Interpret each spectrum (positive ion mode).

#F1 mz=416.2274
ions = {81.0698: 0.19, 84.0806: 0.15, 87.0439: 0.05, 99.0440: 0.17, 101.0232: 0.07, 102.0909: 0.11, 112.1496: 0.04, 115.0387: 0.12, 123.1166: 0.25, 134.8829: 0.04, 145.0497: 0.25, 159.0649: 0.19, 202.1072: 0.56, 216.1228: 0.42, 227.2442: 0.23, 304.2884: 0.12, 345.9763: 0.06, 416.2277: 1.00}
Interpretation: Likely formula C20H33NO8 ([M+H]+, ion C20H34NO8+). RT 1.3 min. Collision energy 40.
Assigned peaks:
- 416.2277 = C20H34NO8+ precursor
- 216.1228 = C10H18NO4+
- 202.1072 = C9H16NO4+
- 159.0649 = C7H11O4+
- 145.0497 = C6H9O4+
- 123.1166 = C9H15+
- 115.0387 = C5H7O3+
- 102.0909 = C5H12NO+
- 101.0232 = C4H5O3+
- 99.0440 = C5H7O2+
- 87.0439 = C4H7O2+
- 84.0806 = C5H10N+
- 81.0698 = C6H9+

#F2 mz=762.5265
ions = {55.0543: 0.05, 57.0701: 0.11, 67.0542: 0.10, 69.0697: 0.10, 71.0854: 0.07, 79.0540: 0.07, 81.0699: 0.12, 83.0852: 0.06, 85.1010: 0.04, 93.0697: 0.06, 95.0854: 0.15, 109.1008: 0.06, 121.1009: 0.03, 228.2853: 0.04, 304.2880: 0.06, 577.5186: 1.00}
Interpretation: Fragments are those of a phosphatidylserine. Mass fits PS 34:1, C40H76NO10P, as [M+H]+. RT 1.3 min. Collision energy 40.
Assigned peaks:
- 577.5186 = C37H69O4+ (loss of C3H8NO6P)
- 109.1008 = C8H13+
- 95.0854 = C7H11+
- 93.0697 = C7H9+
- 83.0852 = C6H11+
- 81.0699 = C6H9+
- 79.0540 = C6H7+
- 71.0854 = C5H11+
- 69.0697 = C5H9+
- 67.0542 = C5H7+
- 57.0701 = C4H9+
- 55.0543 = C4H7+

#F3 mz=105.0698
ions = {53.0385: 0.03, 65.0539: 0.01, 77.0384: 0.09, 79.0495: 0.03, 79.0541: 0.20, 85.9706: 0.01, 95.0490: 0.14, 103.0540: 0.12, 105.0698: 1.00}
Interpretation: The ion is C8H9+. Possibly formed in the source. RT 1.5 min. Collision energy 40.
Assigned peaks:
- 105.0698 = C8H9+ precursor
- 79.0541 = C6H7+ (loss of C2H2)
- 77.0384 = C6H5+ (loss of C2H4)
- 53.0385 = C4H5+ (loss of C4H4)

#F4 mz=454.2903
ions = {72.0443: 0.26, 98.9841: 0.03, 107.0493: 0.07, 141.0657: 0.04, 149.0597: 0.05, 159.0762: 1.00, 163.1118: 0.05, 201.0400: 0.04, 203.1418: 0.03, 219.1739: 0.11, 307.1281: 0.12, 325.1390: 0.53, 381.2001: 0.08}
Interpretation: Likely formula C23H36N2O6 ([M+NH4]+, ion C23H40N3O6+). Class: Carboxylic acids and derivatives. RT 1.4 min. Collision energy 40.
Assigned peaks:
- 325.1390 = C15H21N2O6+ (loss of C8H19N)
- 219.1739 = C15H23O+
- 201.0400 = C8H9O6+
- 163.1118 = C11H15O+
- 159.0762 = C6H11N2O3+
- 149.0597 = C9H9O2+
- 107.0493 = C7H7O+
- 72.0443 = C3H6NO+
Candidates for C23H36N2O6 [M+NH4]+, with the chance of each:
- CC(C)(C)c1cc(CCC(=O)OCCNC(=O)C(=O)NCCO)cc(C(C)(C)C)c1O (in silico) (0.23)
- something else (0.77)

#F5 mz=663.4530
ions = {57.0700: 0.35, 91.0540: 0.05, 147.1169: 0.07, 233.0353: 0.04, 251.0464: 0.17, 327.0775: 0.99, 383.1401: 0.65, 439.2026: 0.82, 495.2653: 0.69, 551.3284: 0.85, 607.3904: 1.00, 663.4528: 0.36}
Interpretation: Formula only (level 4): C42H63O4P, [M+H]+. RT 1.4 min. Collision energy 40.
Assigned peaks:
- 663.4528 = C42H64O4P+ precursor
- 607.3904 = C38H56O4P+ (loss of C4H8)
- 551.3284 = C34H48O4P+ (loss of C8H16)
- 495.2653 = C30H40O4P+ (loss of C12H24)
- 439.2026 = C26H32O4P+
- 383.1401 = C22H24O4P+
- 327.0775 = C18H16O4P+
- 251.0464 = C12H12O4P+
- 147.1169 = C11H15+
- 91.0540 = C7H7+
- 57.0700 = C4H9+

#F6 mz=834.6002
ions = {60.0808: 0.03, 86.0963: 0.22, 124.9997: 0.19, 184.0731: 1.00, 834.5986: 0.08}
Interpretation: Fragments are those of a phosphatidylcholine. Mass fits PC 40:6, C48H84NO8P, as [M+H]+. RT 1.4 min. Collision energy 40.
Assigned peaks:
- 834.5986 = C48H85NO8P+ precursor
- 184.0731 = C5H15NO4P+
- 124.9997 = C2H6O4P+
- 86.0963 = C5H12N+

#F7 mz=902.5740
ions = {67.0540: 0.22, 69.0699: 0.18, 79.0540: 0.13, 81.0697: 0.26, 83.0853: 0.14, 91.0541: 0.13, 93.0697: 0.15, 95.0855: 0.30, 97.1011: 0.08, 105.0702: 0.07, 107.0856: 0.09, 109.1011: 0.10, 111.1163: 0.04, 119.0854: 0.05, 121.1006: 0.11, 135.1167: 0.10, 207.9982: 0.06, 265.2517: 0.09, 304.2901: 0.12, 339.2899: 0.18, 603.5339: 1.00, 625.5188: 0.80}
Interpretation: phosphatidylinositol; PI 38:5; C47H81O13P; [M+NH4]+. RT 1.3 min. Collision energy 40.
Assigned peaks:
- 625.5188 = C41H69O4+
- 603.5339 = C39H71O4+
- 339.2899 = C21H39O3+
- 265.2517 = C18H33O+
- 135.1167 = C10H15+
- 121.1006 = C9H13+
- 119.0854 = C9H11+
- 111.1163 = C8H15+
- 109.1011 = C8H13+
- 107.0856 = C8H11+
- 105.0702 = C8H9+
- 97.1011 = C7H13+
- 95.0855 = C7H11+
- 93.0697 = C7H9+
- 91.0541 = C7H7+
- 83.0853 = C6H11+
- 81.0697 = C6H9+
- 79.0540 = C6H7+
- 69.0699 = C5H9+
- 67.0540 = C5H7+

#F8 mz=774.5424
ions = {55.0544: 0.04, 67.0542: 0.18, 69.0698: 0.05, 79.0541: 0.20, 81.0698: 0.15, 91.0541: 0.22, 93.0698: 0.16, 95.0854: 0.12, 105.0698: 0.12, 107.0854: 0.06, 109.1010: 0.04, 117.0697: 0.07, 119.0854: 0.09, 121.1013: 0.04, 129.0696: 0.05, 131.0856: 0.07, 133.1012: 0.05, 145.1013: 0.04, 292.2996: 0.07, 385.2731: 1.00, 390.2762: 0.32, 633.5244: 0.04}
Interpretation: The ion is C45H77NO7P+. Class: Glycerophospholipids. RT 1.3 min. Collision energy 40.
Assigned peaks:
- 633.5244 = C43H69O3+ (loss of C2H8NO4P)
- 390.2762 = C20H41NO4P+
- 385.2731 = C25H37O3+
- 292.2996 = C20H38N+
- 133.1012 = C10H13+
- 131.0856 = C10H11+
- 129.0696 = C10H9+
- 121.1013 = C9H13+
- 119.0854 = C9H11+
- 117.0697 = C9H9+
- 107.0854 = C8H11+
- 105.0698 = C8H9+
- 95.0854 = C7H11+
- 93.0698 = C7H9+
- 91.0541 = C7H7+
- 81.0698 = C6H9+
- 79.0541 = C6H7+
- 69.0698 = C5H9+
- 67.0542 = C5H7+
- 55.0544 = C4H7+

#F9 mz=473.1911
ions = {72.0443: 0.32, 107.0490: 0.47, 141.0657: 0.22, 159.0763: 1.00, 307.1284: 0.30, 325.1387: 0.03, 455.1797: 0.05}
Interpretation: Tentative composition C24H29N2O8+. RT 1.5 min. Collision energy 40.
Assigned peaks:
- 455.1797 = C24H27N2O7+ (loss of H2O)
- 307.1284 = C15H19N2O5+ (loss of C9H10O3)
- 159.0763 = C6H11N2O3+
- 141.0657 = C6H9N2O2+
- 107.0490 = C7H7O+
- 72.0443 = C3H6NO+

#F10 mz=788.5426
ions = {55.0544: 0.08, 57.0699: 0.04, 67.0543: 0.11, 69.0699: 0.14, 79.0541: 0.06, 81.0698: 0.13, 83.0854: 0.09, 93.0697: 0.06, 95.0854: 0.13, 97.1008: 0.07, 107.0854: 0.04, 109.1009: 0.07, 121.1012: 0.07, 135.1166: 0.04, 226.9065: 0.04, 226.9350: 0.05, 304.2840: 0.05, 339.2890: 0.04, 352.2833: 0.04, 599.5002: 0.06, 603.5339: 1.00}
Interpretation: Fragments are those of a phosphatidylserine. Mass fits PS 36:2, C42H78NO10P, as [M+H]+. RT 1.2 min. Collision energy 40.
Assigned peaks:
- 603.5339 = C39H71O4+ (loss of C3H8NO6P)
- 304.2840 = C17H38NO3+
- 135.1166 = C10H15+
- 121.1012 = C9H13+
- 109.1009 = C8H13+
- 97.1008 = C7H13+
- 95.0854 = C7H11+
- 93.0697 = C7H9+
- 83.0854 = C6H11+
- 81.0698 = C6H9+
- 79.0541 = C6H7+
- 69.0699 = C5H9+
- 67.0543 = C5H7+
- 55.0544 = C4H7+

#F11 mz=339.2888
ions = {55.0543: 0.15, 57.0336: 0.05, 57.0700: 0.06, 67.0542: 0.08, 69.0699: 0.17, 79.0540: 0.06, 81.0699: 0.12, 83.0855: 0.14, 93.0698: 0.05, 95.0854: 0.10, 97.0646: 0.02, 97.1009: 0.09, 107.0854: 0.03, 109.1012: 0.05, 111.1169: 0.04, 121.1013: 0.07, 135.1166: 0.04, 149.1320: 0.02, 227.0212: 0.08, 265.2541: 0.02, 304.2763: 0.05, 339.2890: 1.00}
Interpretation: The ion is C21H39O3+. Class: Glycerolipids. RT 1.2 min. Collision energy 40.
Assigned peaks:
- 339.2890 = C21H39O3+ precursor
- 304.2763 = C21H36O+•
- 149.1320 = C11H17+ (loss of C10H22O3)
- 135.1166 = C10H15+
- 121.1013 = C9H13+
- 111.1169 = C8H15+
- 109.1012 = C8H13+
- 107.0854 = C8H11+
- 97.1009 = C7H13+
- 97.0646 = C6H9O+
- 95.0854 = C7H11+
- 93.0698 = C7H9+
- 83.0855 = C6H11+
- 81.0699 = C6H9+
- 79.0540 = C6H7+
- 69.0699 = C5H9+
- 67.0542 = C5H7+
- 57.0700 = C4H9+
- 57.0336 = C3H5O+
- 55.0543 = C4H7+

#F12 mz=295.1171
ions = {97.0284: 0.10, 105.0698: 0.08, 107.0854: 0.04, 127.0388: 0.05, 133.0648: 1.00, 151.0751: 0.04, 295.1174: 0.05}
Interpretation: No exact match. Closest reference: Glucopyranose, 1-O-[(2E)-3-(2-hydroxyphenyl)-1-oxo-2-propen-1-yl]-, O=C(C=Cc1ccccc1O)OC1OC(CO)C(O)C(O)C1O ([M+H-H2O]+ 309.0969), shifted by -13.9793 (+H2 -O). Ion formula C15H19O6+. Treat the relationship as a lead only. RT 1.5 min. Collision energy 40.
Assigned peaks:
- 295.1174 = C15H19O6+ precursor
- 151.0751 = C9H11O2+ (loss of C6H8O4)
- 133.0648 = C9H9O+ (loss of C6H10O5)
- 105.0698 = C8H9+ (loss of C7H10O6)

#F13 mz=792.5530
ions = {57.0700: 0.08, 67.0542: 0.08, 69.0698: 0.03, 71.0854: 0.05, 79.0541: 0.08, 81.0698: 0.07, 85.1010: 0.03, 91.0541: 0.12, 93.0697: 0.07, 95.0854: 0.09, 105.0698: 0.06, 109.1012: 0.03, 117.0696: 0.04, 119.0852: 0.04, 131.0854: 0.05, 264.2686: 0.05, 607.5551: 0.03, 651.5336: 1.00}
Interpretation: [M+H]+ of PE 40:6, C45H78NO8P (rule-based lipid annotation). RT 1.3 min. Collision energy 40.
Assigned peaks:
- 651.5336 = C43H71O4+ (loss of C2H8NO4P)
- 264.2686 = C18H34N+
- 131.0854 = C10H11+
- 117.0696 = C9H9+
- 105.0698 = C8H9+
- 95.0854 = C7H11+
- 93.0697 = C7H9+
- 91.0541 = C7H7+
- 81.0698 = C6H9+
- 79.0541 = C6H7+
- 71.0854 = C5H11+
- 67.0542 = C5H7+
- 57.0700 = C4H9+

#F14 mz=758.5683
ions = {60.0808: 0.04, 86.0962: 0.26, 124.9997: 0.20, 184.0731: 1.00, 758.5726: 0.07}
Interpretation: phosphatidylcholine; PC 34:2; C42H80NO8P; [M+H]+. RT 1.4 min. Collision energy 40.
Assigned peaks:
- 758.5726 = C42H81NO8P+ precursor
- 184.0731 = C5H15NO4P+
- 124.9997 = C2H6O4P+
- 86.0962 = C5H12N+
- 60.0808 = C3H10N+

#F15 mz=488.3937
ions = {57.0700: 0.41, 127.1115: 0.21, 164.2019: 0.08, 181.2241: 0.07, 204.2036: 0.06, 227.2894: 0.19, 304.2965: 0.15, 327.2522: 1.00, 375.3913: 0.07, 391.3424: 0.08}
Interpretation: Tentative composition C27H54NO6+. RT 1.2 min. Collision energy 40.
Assigned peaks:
- 391.3424 = C22H47O5+ (loss of C5H7NO)
- 327.2522 = C19H35O4+ (loss of C8H19NO2)
- 127.1115 = C8H15O+
- 57.0700 = C4H9+

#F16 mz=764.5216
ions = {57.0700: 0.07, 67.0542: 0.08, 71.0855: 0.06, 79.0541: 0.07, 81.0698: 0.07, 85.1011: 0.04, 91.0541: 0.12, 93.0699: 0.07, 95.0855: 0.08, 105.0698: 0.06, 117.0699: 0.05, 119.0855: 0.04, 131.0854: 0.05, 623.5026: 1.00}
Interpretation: Level 3: PE 38:6 | C43H74NO8P | [M+H]+. RT 1.3 min. Collision energy 40.
Assigned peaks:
- 623.5026 = C41H67O4+ (loss of C2H8NO4P)
- 131.0854 = C10H11+
- 117.0699 = C9H9+
- 105.0698 = C8H9+
- 95.0855 = C7H11+
- 93.0699 = C7H9+
- 91.0541 = C7H7+
- 85.1011 = C6H13+
- 81.0698 = C6H9+
- 79.0541 = C6H7+
- 71.0855 = C5H11+
- 67.0542 = C5H7+
- 57.0700 = C4H9+

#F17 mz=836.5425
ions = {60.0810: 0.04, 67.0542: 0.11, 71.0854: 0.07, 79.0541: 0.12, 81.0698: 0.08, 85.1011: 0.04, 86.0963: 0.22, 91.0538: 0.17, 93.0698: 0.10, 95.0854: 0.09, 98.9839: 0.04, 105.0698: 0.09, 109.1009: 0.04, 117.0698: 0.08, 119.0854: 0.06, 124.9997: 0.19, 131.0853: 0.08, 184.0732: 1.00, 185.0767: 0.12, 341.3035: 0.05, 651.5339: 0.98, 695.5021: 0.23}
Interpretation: Fragments are those of a phosphatidylserine. Mass fits PS 40:6, C46H78NO10P, as [M+H]+. RT 1.4 min. Collision energy 40.
Assigned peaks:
- 651.5339 = C43H71O4+ (loss of C3H8NO6P)
- 341.3035 = C21H41O3+
- 131.0853 = C10H11+
- 119.0854 = C9H11+
- 117.0698 = C9H9+
- 109.1009 = C8H13+
- 105.0698 = C8H9+
- 98.9839 = H4O4P+
- 95.0854 = C7H11+
- 93.0698 = C7H9+
- 91.0538 = C7H7+
- 81.0698 = C6H9+
- 79.0541 = C6H7+
- 71.0854 = C5H11+
- 67.0542 = C5H7+

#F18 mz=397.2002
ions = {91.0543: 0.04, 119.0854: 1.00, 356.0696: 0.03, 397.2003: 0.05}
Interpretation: The ion is C24H29O5+. RT 1.5 min. Collision energy 40.
Assigned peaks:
- 397.2003 = C24H29O5+ precursor
- 119.0854 = C9H11+
Candidates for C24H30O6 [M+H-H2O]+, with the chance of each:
- Dimethyldibenzylidene sorbitol, Cc1ccc(C2OC3COC(c4ccc(C)c(C)c4)OC3C(C(O)CO)O2)cc1C (0.21)
- Cc1ccc(C)c(C2OC3COC(c4cc(C)ccc4C)OC3C(C(O)CO)O2)c1 (0.07)
- something else (0.72)

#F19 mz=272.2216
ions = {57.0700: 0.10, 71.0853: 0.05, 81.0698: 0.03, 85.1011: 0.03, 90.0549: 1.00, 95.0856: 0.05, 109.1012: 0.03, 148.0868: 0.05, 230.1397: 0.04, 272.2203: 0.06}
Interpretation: The ion is C15H30NO3+. Class: Carboxylic acids and derivatives. RT 1.3 min. Collision energy 40.
Assigned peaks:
- 272.2203 = C15H30NO3+ precursor
- 95.0856 = C7H11+ (loss of C8H19NO3)
- 90.0549 = C3H8NO2+ (loss of C12H22O)
- 71.0853 = C5H11+
- 57.0700 = C4H9+

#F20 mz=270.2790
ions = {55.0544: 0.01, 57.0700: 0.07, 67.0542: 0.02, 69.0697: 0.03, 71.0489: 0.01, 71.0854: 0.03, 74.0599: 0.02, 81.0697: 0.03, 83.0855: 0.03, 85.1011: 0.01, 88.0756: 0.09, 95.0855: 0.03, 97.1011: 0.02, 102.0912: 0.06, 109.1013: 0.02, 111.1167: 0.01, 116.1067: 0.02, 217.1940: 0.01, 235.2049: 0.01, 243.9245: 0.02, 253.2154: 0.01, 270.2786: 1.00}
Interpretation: Likely formula C17H35NO ([M+H]+, ion C17H36NO+). Class: Fatty Acyls. RT 1.5 min. Collision energy 40.
Assigned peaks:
- 270.2786 = C17H36NO+ precursor
- 116.1067 = C6H14NO+ (loss of C11H22)
- 111.1167 = C8H15+ (loss of C9H21NO)
- 109.1013 = C8H13+ (loss of C9H23NO)
- 102.0912 = C5H12NO+ (loss of C12H24)
- 97.1011 = C7H13+ (loss of C10H23NO)
- 95.0855 = C7H11+ (loss of C10H25NO)
- 88.0756 = C4H10NO+ (loss of C13H26)
- 85.1011 = C6H13+ (loss of C11H23NO)
- 83.0855 = C6H11+ (loss of C11H25NO)
- 81.0697 = C6H9+ (loss of C11H27NO)
- 74.0599 = C3H8NO+ (loss of C14H28)
- 71.0854 = C5H11+ (loss of C12H25NO)
- 71.0489 = C4H7O+ (loss of C13H29N)
- 69.0697 = C5H9+
- 67.0542 = C5H7+
- 57.0700 = C4H9+
- 55.0544 = C4H7+
Candidates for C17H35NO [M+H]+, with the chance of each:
- Heptadecanamide, CCCCCCCCCCCCCCCCC(N)=O (0.48)
- something else (0.52)

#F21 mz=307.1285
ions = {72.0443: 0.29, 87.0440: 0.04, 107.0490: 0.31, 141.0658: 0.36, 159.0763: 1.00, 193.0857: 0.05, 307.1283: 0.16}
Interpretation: Precursor ion composition C15H19N2O5+; no structure assigned. RT 1.3 min. Collision energy 40.
Assigned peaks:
- 307.1283 = C15H19N2O5+ precursor
- 193.0857 = C11H13O3+ (loss of C4H6N2O2)
- 159.0763 = C6H11N2O3+ (loss of C9H8O2)
- 141.0658 = C6H9N2O2+ (loss of C9H10O3)
- 107.0490 = C7H7O+
- 87.0440 = C4H7O2+
- 72.0443 = C3H6NO+

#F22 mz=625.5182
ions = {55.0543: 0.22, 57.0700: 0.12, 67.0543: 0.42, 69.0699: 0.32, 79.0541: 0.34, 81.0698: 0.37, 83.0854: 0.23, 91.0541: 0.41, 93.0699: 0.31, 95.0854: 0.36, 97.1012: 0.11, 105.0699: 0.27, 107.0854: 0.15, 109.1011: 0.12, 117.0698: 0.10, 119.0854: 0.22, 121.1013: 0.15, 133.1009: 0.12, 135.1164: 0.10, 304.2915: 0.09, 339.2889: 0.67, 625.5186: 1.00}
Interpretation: The ion is C41H69O4+. Class: Glycerolipids. RT 1.2 min. Collision energy 40.
Assigned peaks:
- 625.5186 = C41H69O4+ precursor
- 339.2889 = C21H39O3+
- 135.1164 = C10H15+
- 133.1009 = C10H13+
- 121.1013 = C9H13+
- 119.0854 = C9H11+
- 117.0698 = C9H9+
- 109.1011 = C8H13+
- 107.0854 = C8H11+
- 105.0699 = C8H9+
- 97.1012 = C7H13+
- 95.0854 = C7H11+
- 93.0699 = C7H9+
- 91.0541 = C7H7+
- 83.0854 = C6H11+
- 81.0698 = C6H9+
- 79.0541 = C6H7+
- 69.0699 = C5H9+
- 67.0543 = C5H7+
- 57.0700 = C4H9+
- 55.0543 = C4H7+

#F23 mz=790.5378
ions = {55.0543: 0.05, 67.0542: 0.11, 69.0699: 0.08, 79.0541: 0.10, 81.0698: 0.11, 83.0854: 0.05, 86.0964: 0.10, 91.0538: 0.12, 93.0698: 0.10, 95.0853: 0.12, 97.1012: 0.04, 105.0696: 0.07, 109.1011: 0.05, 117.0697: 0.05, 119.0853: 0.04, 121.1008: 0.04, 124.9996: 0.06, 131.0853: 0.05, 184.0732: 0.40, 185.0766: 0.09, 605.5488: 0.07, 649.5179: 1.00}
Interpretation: The ion is C45H77NO8P+. Class: Glycerophospholipids. RT 1.4 min. Collision energy 40.
Assigned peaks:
- 649.5179 = C43H69O4+ (loss of C2H8NO4P)
- 605.5488 = C39H73O4+ (loss of C6H4NO4P)
- 184.0732 = C5H15NO4P+
- 131.0853 = C10H11+
- 124.9996 = C2H6O4P+
- 121.1008 = C9H13+
- 119.0853 = C9H11+
- 117.0697 = C9H9+
- 109.1011 = C8H13+
- 105.0696 = C8H9+
- 97.1012 = C7H13+
- 95.0853 = C7H11+
- 93.0698 = C7H9+
- 91.0538 = C7H7+
- 86.0964 = C5H12N+
- 83.0854 = C6H11+
- 81.0698 = C6H9+
- 79.0541 = C6H7+
- 69.0699 = C5H9+
- 67.0542 = C5H7+
- 55.0543 = C4H7+

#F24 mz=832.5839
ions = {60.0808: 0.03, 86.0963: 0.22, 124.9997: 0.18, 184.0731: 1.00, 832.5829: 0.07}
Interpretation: Fragments are those of a phosphatidylcholine. Mass fits PC 40:7, C48H82NO8P, as [M+H]+. Sum composition; the individual chains are not resolved. RT 1.4 min. Collision energy 40.
Assigned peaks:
- 832.5829 = C48H83NO8P+ precursor
- 184.0731 = C5H15NO4P+
- 124.9997 = C2H6O4P+
- 86.0963 = C5H12N+

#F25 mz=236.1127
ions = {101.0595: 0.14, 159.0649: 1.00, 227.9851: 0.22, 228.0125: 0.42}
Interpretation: The ion is C9H18NO6+. RT 1.2 min. Collision energy 40.
Assigned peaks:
- 159.0649 = C7H11O4+ (loss of C2H7NO2)
- 101.0595 = C5H9O2+ (loss of C4H9NO4)
Candidates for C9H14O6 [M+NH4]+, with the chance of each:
- triacetin, CC(=O)OCC(COC(C)=O)OC(C)=O (0.36)
- something else (0.64)

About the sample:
Instrument: Thermo Q Exactive HF-X Orbitrap
This injection: method: data-dependent MS/MS, positive mode; run type: pooled QC; chromatography: HILIC; SeQuant ZIC- pHILIC (150 x 2.1mm,5um); material: Brain
Project: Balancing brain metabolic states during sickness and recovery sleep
